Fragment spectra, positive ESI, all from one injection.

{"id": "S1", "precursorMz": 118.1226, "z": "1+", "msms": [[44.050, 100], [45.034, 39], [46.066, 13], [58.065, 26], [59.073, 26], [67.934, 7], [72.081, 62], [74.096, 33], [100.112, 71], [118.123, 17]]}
C6H15NO, seen as [M+H]+. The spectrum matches N,N-Diethylethanolamine, CCN(CC)CCO (MSI level 2). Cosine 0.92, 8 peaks. RT 96.4 min.
Peak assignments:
  44.050 C2H6N+ (loss of C4H10O)
  45.034 C2H5O+ (loss of C4H11N)
  46.066 C2H8N+ (loss of C4H8O)
  58.065 C3H8N+ (loss of C3H8O)
  72.081 C4H10N+ (loss of C2H6O)
  74.096 C4H12N+ (loss of C2H4O)
  100.112 C6H14N+ (loss of H2O)
  118.123 C6H16NO+ (precursor)

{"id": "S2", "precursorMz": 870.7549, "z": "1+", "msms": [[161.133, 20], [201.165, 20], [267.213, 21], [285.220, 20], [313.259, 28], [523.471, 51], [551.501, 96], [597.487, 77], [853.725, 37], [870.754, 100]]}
triacylglycerol; TG 52:5; C55H96O6; [M+NH4]+. Sum composition; the individual chains are not resolved. RT 96.5 min.
Peak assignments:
  161.133 C12H17+
  285.220 C20H29O+
  523.471 C33H63O4+
  551.501 C35H67O4+
  597.487 C39H65O4+
  853.725 C55H97O6+ (loss of NH3)
  870.754 C55H100NO6+ (precursor)

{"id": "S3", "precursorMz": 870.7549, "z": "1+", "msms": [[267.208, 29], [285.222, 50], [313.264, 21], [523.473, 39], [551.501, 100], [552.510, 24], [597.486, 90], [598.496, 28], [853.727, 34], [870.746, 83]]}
Level 3: TG 52:5 | C55H96O6 | [M+NH4]+. RT 96.5 min.
Peak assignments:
  523.473 C33H63O4+
  551.501 C35H67O4+
  597.486 C39H65O4+
  598.496 C39H66O4+•
  853.727 C55H97O6+ (loss of NH3)
  870.746 C55H100NO6+ (precursor)

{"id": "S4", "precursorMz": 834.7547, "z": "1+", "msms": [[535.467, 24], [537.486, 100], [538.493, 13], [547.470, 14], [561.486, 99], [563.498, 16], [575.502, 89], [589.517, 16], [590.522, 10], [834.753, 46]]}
triacylglycerol; TG 49:2; C52H96O6; [M+NH4]+. RT 96.6 min.
Peak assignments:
  537.486 C34H65O4+
  547.470 C35H63O4+
  561.486 C36H65O4+
  575.502 C37H67O4+
  589.517 C38H69O4+
  834.753 C52H100NO6+ (precursor)

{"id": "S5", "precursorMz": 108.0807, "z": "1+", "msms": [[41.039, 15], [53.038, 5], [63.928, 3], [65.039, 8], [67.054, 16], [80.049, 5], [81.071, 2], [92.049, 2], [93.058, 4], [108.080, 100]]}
Formula C7H9N, ion [M+H]+. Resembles 2,6-Dimethylpyridine (c1(C)cccc(C)n1) but not peak for peak; possibly an isomer. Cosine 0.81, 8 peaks. RT 96.6 min.
Peak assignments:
  41.039 C3H5+ (loss of C4H5N)
  65.039 C5H5+ (loss of C2H5N)
  67.054 C5H7+ (loss of C2H3N)
  80.049 C5H6N+ (loss of C2H4)
  92.049 C6H6N+ (loss of CH4)
  108.080 C7H10N+ (precursor)

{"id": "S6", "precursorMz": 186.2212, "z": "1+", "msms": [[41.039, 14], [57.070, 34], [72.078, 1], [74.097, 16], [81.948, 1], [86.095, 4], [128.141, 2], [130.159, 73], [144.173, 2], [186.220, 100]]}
Ion formula C12H28N+; adduct and structure open. Confidence 1.00. RT 96.8 min.
Peak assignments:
  41.039 C3H5+
  57.070 C4H9+
  74.097 C4H12N+
  130.159 C8H20N+ (loss of C4H8)
  186.220 C12H28N+ (precursor)

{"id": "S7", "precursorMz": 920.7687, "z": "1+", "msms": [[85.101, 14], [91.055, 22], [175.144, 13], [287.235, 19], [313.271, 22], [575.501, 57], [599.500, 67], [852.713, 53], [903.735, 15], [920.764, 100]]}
Lipid: TG 56:8 (C59H98O6, [M+NH4]+). RT 96.8 min.
Peak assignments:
  85.101 C6H13+
  575.501 C37H67O4+
  599.500 C39H67O4+
  920.764 C59H102NO6+ (precursor)

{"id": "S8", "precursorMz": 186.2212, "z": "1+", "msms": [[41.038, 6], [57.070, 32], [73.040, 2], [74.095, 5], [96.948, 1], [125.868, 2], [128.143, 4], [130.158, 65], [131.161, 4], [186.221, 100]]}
Ion formula C12H28N+; adduct and structure open. Class: Organonitrogen compounds. Confidence 1.00. RT 96.8 min.
Peak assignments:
  41.038 C3H5+
  57.070 C4H9+
  74.095 C4H12N+
  128.143 C8H18N+ (loss of C4H10)
  130.158 C8H20N+ (loss of C4H8)
  186.221 C12H28N+ (precursor)

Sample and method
Species: Homo sapiens
MS platform: 6545 Q-TOF LC/MS
Title: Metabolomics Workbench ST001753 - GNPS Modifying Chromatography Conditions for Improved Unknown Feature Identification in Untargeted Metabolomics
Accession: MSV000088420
